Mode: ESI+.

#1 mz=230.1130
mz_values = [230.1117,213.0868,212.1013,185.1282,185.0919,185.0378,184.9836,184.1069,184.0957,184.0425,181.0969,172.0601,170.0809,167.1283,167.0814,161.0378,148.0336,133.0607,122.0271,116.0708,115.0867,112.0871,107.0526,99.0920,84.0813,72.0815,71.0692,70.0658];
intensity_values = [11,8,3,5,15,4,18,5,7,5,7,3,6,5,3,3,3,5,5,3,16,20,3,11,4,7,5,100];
assignment = ["precursor","C9H13N2O4+ (NH3 lost)","","","C8H13N2O3+ (CH3NO lost)","","","","","","","","C8H12NO3+ (CH4N2O lost)","","","","","C4H9N2O3+ (C5H7NO lost)","","","C5H11N2O+","C5H10N3+","","C5H11N2+","","C4H10N+","","C4H8N+"]
Best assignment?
Ion C9H16N3O4+, likely [M+H]+ of C9H15N3O4; structure open. Confidence 0.98. Eluted at 494 s. Energy setting: 30.
Ranked candidates for C9H15N3O4 [M+H]+: prolylasparagine, NC(=O)CC(NC(=O)C1CCCN1)C(=O)O: 17%; something else: 83%

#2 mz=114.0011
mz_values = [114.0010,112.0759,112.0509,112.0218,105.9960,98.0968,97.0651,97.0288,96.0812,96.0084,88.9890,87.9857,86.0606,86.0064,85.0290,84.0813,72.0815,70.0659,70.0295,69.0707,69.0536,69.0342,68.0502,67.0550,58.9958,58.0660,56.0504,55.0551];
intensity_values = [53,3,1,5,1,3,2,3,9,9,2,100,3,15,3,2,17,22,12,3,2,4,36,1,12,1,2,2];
assignment = ["precursor","","","","","","","","","","","C2H2NOS+ (C2H2 lost)","","C3H4NS+ (CO lost)","","","","","C3H4NO+ (CS lost)","","","","","","C2H3S+ (C2HNO lost)","","",""]
Which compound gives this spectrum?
Composition C4H4NOS+; not identified further. Possibly formed in the source. Confidence 0.97. Eluted at 509 s. Energy setting: 30.

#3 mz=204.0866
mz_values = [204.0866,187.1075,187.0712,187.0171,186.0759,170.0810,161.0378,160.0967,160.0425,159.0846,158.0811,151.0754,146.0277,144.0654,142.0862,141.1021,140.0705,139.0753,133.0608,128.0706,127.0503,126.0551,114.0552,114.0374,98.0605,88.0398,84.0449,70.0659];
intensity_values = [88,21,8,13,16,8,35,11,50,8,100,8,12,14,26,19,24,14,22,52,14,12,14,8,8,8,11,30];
assignment = ["precursor","","","","C8H12NO4+ (H2O lost)","","","C7H14NO3+ (CO2 lost)","","","C7H12NO3+ (CH2O2 lost)","","","C6H10NO3+ (C2H4O2 lost)","C7H12NO2+ (CH2O3 lost)","","C7H10NO2+ (CH2O2 + H2O lost)","","","C6H10NO2+ (C2H4O3 lost)","","C6H8NO2+ (C2H6O3 lost)","C5H8NO2+ (C3H6O3 lost)","","C5H8NO+","C3H6NO2+","C4H6NO+","C4H8N+"]
Best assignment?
Ion C8H14NO5+, likely [M+H]+ of C8H13NO5; structure open. Confidence 0.95. Eluted at 510 s. Energy setting: 30.

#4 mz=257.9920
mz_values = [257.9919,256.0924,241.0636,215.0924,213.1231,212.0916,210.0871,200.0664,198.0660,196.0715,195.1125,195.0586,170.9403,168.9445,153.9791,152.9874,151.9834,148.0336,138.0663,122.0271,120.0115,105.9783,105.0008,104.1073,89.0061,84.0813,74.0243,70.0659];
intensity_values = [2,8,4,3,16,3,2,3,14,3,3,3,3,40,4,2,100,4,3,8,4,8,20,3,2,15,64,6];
assignment = ["precursor","","","","","","","","","","","","","C3H5O2S3+ (C3H7NO2 lost)","C6H4NS2+","","C3H6NO2S2+","","","C3H8NO2S+","","C2H4NS2+","C3H5O2S+","","","C5H10N+","C2H4NO2+","C4H8N+"]
What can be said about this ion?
Ion C6H12NO4S3+, likely [M+H]+ of C6H11NO4S3; structure open. Confidence 0.98. Eluted at 508 s. Energy setting: 30.
Ranked candidates for C6H11NO4S3 [M+H]+: NC(CSSSCCC(=O)O)C(=O)O (in silico): 13%; something else: 87%

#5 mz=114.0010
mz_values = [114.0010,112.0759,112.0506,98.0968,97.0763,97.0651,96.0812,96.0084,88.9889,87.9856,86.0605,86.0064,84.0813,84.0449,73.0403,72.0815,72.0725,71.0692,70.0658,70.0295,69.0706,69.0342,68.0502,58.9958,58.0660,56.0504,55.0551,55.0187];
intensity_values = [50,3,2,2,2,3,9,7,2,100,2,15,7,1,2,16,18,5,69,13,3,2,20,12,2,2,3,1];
assignment = ["precursor","","","","","","","","","C2H2NOS+ (C2H2 lost)","","C3H4NS+ (CO lost)","","","","","","","","C3H4NO+ (CS lost)","","","","C2H3S+ (C2HNO lost)","","","",""]
Best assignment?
Composition C4H4NOS+; not identified further. Possibly formed in the source. Confidence 0.97. Eluted at 498 s. Energy setting: 30.

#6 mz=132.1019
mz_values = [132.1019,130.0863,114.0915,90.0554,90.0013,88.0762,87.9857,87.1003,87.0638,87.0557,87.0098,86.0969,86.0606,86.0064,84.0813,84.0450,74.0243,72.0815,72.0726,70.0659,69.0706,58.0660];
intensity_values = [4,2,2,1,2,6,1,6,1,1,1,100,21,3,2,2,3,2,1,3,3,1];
assignment = ["precursor","","","","","C4H10NO+ (C2H4O lost)","","","","","","C5H12N+ (CH2O2 lost)","C4H8NO+ (C2H6O lost)","","","","","","","","",""]
Identity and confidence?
Ion C6H14NO2+, likely [M+H]+ of C6H13NO2; structure open. Confidence 0.95. Eluted at 501 s. Energy setting: 30.
Ranked candidates for C6H13NO2 [M+H]+: Leucine, CC(C)CC(N)C(=O)O: 27%; Isoleucine, CCC(C)C(N)C(=O)O: 6%; something else: 67%

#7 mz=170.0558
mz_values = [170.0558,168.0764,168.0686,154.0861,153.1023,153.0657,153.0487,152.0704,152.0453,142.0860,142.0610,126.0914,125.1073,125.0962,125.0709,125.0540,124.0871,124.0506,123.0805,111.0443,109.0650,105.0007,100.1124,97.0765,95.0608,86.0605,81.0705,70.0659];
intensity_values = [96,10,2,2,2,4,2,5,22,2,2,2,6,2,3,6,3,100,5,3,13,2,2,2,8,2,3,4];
assignment = ["precursor","","","","","","","","C6H6N3O2+ (H2O lost)","","","","","","","","","C5H6N3O+ (CH2O2 lost)","","","","","","","C5H7N2+ (CHNO3 lost)","","",""]
What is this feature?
Ion C6H8N3O3+, likely [M+H]+ of C6H7N3O3; structure open. Confidence 0.92. Eluted at 498 s. Energy setting: 30.

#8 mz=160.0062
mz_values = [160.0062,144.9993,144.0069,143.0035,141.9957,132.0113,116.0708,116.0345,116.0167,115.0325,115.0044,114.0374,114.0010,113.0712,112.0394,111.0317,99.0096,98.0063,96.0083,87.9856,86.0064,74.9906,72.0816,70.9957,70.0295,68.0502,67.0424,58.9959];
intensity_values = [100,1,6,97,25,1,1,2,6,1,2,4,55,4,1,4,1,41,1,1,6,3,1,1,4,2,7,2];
assignment = ["precursor","","","C5H5NO2S+•","C5H4NO2S+ (H2O lost)","","","","C4H6NOS+ (CO2 lost)","","","","C4H4NOS+ (CH2O2 lost)","","","","","C4H4NS+ (CH2O3 lost)","","","C3H4NS+ (C2H2O3 lost)","","","","C3H4NO+ (C2H2O2S lost)","","",""]
What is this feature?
Composition C5H6NO3S+; not identified further. Confidence 0.99. Eluted at 498 s. Energy setting: 30.

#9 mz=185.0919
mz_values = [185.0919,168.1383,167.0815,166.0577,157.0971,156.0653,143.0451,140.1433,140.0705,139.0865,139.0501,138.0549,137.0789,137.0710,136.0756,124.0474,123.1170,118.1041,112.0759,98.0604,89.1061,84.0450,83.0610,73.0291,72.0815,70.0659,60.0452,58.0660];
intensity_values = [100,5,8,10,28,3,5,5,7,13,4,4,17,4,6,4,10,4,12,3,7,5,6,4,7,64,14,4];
assignment = ["precursor","","C8H11N2O2+ (H2O lost)","","C7H13N2O2+ (CO lost)","C7H10NO3+ (CH3N lost)","C5H7N2O3+ (C3H6 lost)","","C7H10NO2+ (CH3NO lost)","C7H11N2O+ (CH2O2 lost)","C6H7N2O2+ (C2H6O lost)","C7H8NO2+ (CH5NO lost)","","C7H9N2O+ (CH4O2 lost)","","","","","C6H10NO+ (C2H3NO2 lost)","C5H8NO+ (C3H5NO2 lost)","","C4H6NO+","C4H7N2+","C3H5O2+","C4H10N+","C4H8N+","C2H6NO+","C3H8N+"]
What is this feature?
Composition C8H13N2O3+; not identified further. Class: Carboxylic acids and derivatives. Possibly formed in the source. Confidence 0.99. Eluted at 504 s. Energy setting: 30.

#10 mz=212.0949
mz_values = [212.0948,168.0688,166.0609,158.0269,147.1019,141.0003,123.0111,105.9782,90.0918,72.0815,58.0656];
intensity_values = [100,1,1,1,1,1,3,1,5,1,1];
assignment = ["precursor","C5H14NO3S+ (C2H4O lost)","","","C7H15O3+ (H3NOS lost)","","C3H7O3S+ (C4H11NO lost)","","C4H12NO+","C4H10N+","C3H8N+"]
What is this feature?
Ion formula probably C7H18NO4S+. Confidence 0.78. Eluted at 512 s. Energy setting: 30.

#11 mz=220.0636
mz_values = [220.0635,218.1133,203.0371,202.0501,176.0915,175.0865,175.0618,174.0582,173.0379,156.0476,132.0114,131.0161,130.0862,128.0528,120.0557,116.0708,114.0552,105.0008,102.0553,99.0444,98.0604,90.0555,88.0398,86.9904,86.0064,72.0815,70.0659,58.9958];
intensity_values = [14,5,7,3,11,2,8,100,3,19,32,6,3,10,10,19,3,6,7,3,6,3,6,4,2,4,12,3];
assignment = ["precursor","","C8H11O4S+ (NH3 lost)","","C7H14NO4+ (CS lost)","","","C7H12NO2S+ (CH2O2 lost)","","C7H10NOS+ (CH2O2 + H2O lost)","C4H6NO2S+ (C4H8O2 lost)","C5H7O2S+ (C3H7NO2 lost)","","C6H10NS+ (C2H4O4 lost)","","C5H10NO2+","","C3H5O2S+","C4H8NO2+","","C5H8NO+","","C3H6NO2+","C3H3OS+","","","C4H8N+",""]
Identity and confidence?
Ion C8H14NO4S+, likely [M+H]+ of C8H13NO4S; structure open. Confidence 0.96. Eluted at 504 s. Energy setting: 30.
Ranked candidates for C8H13NO4S [M+H]+: CC1(C)SCC(C(=O)O)NC1C(=O)O (in silico): 12%; CCC(C(=O)O)C1NC(C(=O)O)CS1 (in silico): 3%; something else: 85%

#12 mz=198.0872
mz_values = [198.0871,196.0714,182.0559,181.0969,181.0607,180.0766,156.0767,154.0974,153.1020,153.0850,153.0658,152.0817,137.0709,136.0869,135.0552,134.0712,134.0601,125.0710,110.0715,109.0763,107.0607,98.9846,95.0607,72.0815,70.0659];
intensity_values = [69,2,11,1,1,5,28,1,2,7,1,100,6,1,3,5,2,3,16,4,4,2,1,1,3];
assignment = ["precursor","","C7H8N3O3+ (CH4 lost)","","","C8H10N3O2+ (H2O lost)","C6H10N3O2+ (C2H2O lost)","","","","","C7H10N3O+ (CH2O2 lost)","C7H9N2O+ (CH3NO2 lost)","","","C7H8N3+ (CH2O2 + H2O lost)","","","C5H8N3+ (C3H4O3 lost)","C6H9N2+ (C2H3NO3 lost)","C6H7N2+ (C2H5NO3 lost)","","","",""]
Identity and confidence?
Ion C8H12N3O3+, likely [M+H]+ of C8H11N3O3; structure open. Class: Carboxylic acids and derivatives. Confidence 0.97. Eluted at 505 s. Energy setting: 30.
Ranked candidates for C8H11N3O3 [M+H]+: 3-(2-acetyl-1H-imidazol-5-yl)-2-aminopropanoic acid, CC(=O)c1ncc(CC(N)C(=O)O)[nH]1: 7%; N-Acetylhistidine, CC(=O)NC(Cc1cnc[nH]1)C(=O)O: 6%; something else: 87%

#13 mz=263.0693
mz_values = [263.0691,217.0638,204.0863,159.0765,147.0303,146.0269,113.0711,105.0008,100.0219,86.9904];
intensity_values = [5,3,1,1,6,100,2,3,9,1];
assignment = ["precursor","","","","","C5H8NO2S+","","","C4H6NS+",""]
Best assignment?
Composition C9H15N2O5S+; not identified further. Class: Carboxylic acids and derivatives. Confidence 0.99. Eluted at 512 s. Energy setting: 30.

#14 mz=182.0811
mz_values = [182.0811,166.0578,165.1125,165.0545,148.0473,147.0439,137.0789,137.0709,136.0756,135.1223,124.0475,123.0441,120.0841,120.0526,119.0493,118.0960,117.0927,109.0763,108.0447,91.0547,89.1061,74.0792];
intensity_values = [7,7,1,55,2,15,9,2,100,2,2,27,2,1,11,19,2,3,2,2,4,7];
assignment = ["precursor","","","C9H9O3+ (NH3 lost)","","C9H7O2+ (H2O + NH3 lost)","","","C8H10NO+ (CH2O2 lost)","","","C7H7O2+ (C2H5NO lost)","","","C8H7O+ (CH5NO2 lost)","","","","","C7H7+ (C2H5NO3 lost)","",""]
Identity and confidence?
Level 2: Tyrosine | C9H11NO3 | [M+H]+ | NC(Cc1ccc(O)cc1)C(=O)O. Eluted at 502 s. Energy setting: 30.

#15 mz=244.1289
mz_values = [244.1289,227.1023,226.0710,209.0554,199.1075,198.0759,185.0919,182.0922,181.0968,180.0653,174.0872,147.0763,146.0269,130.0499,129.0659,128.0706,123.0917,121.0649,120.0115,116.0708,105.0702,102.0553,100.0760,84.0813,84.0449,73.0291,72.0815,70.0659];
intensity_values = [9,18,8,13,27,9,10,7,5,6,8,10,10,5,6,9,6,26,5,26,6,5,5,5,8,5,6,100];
assignment = ["precursor","C10H15N2O4+ (NH3 lost)","","","C9H15N2O3+ (CH3NO lost)","C9H12NO4+ (CH6N2 lost)","C8H13N2O3+ (C2H5NO lost)","C8H12N3O2+ (C2H6O2 lost)","C9H13N2O2+ (CH5NO2 lost)","C9H10NO3+ (CH8N2O lost)","C6H12N3O3+ (C4H6O lost)","C5H11N2O3+ (C5H7NO lost)","","C5H8NO3+","C5H9N2O2+","C6H10NO2+","C7H11N2+","C8H9O+","","C5H10NO2+","C8H9+","C4H8NO2+","C5H10NO+","C5H10N+","C4H6NO+","C3H5O2+","C4H10N+","C4H8N+"]
What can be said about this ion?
Ion formula probably C10H18N3O4+. Confidence 0.85. Eluted at 506 s. Energy setting: 30.
Ranked candidates for C10H17N3O4 [M+H]+: Pro-Gln, NC(=O)CCC(NC(=O)C1CCCN1)C(=O)O: 13%; something else: 87%

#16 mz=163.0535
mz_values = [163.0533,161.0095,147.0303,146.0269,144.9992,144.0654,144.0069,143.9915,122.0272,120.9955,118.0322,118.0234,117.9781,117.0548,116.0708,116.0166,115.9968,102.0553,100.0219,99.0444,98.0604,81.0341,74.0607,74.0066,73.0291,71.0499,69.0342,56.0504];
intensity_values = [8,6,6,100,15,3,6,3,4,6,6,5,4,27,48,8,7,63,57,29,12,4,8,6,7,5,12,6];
assignment = ["precursor","","","C5H8NO2S+ (NH3 lost)","","","","","","","C4H8NOS+ (CH3NO lost)","","","","C5H10NO2+ (HNS lost)","C4H6NOS+ (CH5NO lost)","","C4H8NO2+ (CH3NS lost)","C4H6NS+ (CH5NO2 lost)","C5H7O2+ (H4N2S lost)","C5H8NO+ (H3NOS lost)","C5H5O+ (H6N2OS lost)","C3H8NO+ (C2H3NOS lost)","C2H4NS+ (C3H7NO2 lost)","C3H5O2+ (C2H6N2S lost)","C4H7O+ (CH4N2OS lost)","C4H5O+ (CH6N2OS lost)","C3H6N+"]
What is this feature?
Composition C5H11N2O2S+; not identified further. Class: Carboxylic acids and derivatives. Confidence 0.99. Eluted at 511 s. Energy setting: 30.
Ranked candidates for C5H10N2O2S [M+H]+: 2-amino-3-(2-iminoethylsulfanyl)propanoic acid, N=CCSCC(N)C(=O)O: 15%; NCC1NC(C(=O)O)CS1 (in silico): 5%; something else: 80%

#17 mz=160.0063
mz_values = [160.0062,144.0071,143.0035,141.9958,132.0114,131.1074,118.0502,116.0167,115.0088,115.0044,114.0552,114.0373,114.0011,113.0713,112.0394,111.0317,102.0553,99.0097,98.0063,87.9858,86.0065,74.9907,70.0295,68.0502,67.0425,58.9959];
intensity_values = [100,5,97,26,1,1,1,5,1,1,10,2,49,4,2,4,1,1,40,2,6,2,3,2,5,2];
assignment = ["precursor","","C5H5NO2S+•","C5H4NO2S+ (H2O lost)","","","","C4H6NOS+ (CO2 lost)","","","","","C4H4NOS+ (CH2O2 lost)","","","","","","C4H4NS+ (CH2O3 lost)","","C3H4NS+ (C2H2O3 lost)","","","","",""]
What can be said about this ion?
Composition C5H6NO3S+; not identified further. Confidence 0.99. Eluted at 509 s. Energy setting: 30.

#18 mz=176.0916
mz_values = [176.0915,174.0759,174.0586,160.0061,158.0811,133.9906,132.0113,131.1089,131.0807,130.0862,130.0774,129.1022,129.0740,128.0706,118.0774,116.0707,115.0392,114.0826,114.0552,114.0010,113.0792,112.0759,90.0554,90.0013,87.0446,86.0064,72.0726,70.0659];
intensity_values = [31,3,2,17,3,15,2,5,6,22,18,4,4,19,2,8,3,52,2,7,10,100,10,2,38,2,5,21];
assignment = ["precursor","","","","","","","","","C6H12NO2+ (CH2O2 lost)","","","","C6H10NO2+ (CH4O2 lost)","","C5H10NO2+ (C2H4O2 lost)","","","","","","C6H10NO+ (CH2O2 + H2O lost)","C3H8NO2+ (C4H6O2 lost)","","C4H7O2+ (C3H7NO2 lost)","","","C4H8N+"]
Identity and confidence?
Ion C7H14NO4+, likely [M+H]+ of C7H13NO4; structure open. Class: Carboxylic acids and derivatives. Confidence 0.97. Eluted at 505 s. Energy setting: 30.

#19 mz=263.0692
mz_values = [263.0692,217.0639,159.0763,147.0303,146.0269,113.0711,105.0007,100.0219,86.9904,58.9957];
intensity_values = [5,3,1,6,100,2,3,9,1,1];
assignment = ["precursor","","","","C5H8NO2S+","","","C4H6NS+","",""]
Which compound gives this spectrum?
Ion C9H15N2O5S+, likely [M+H]+ of C9H14N2O5S; structure open. Confidence 0.99. Eluted at 501 s. Energy setting: 30.
Ranked candidates for C9H14N2O5S [M+H]+: CC(NC(=O)C1(C)NC(C(=O)O)CS1)C(=O)O (in silico): 19%; something else: 81%

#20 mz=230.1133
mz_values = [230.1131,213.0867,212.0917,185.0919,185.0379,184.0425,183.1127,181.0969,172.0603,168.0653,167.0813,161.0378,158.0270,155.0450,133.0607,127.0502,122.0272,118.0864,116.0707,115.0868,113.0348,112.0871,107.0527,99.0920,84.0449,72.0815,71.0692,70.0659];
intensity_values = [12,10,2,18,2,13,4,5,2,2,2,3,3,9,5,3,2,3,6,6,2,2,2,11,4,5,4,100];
assignment = ["precursor","C9H13N2O4+ (NH3 lost)","","C8H13N2O3+ (CH3NO lost)","","","","","","","","","","C6H7N2O3+ (C3H9NO lost)","C4H9N2O3+ (C5H7NO lost)","","","","C5H10NO2+","C5H11N2O+","","","","C5H11N2+","","C4H10N+","","C4H8N+"]
Best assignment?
Ion C9H16N3O4+, likely [M+H]+ of C9H15N3O4; structure open. Confidence 0.96. Eluted at 506 s. Energy setting: 30.
Ranked candidates for C9H15N3O4 [M+H]+: prolylasparagine, NC(=O)CC(NC(=O)C1CCCN1)C(=O)O: 17%; something else: 83%

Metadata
Organism: Mus musculus gut microbiota
Mass spectrometer: Thermo Q Exactive Orbitrap
Sample: material: culture medium of fecal microbiota; time: 24 h; treatment: 13C-cellulose; method: HILIC positive mode; dose: 4 g/L; matrix: Media
Data set: Analysis of metabolites in gut microbioal culture media and microbial cells
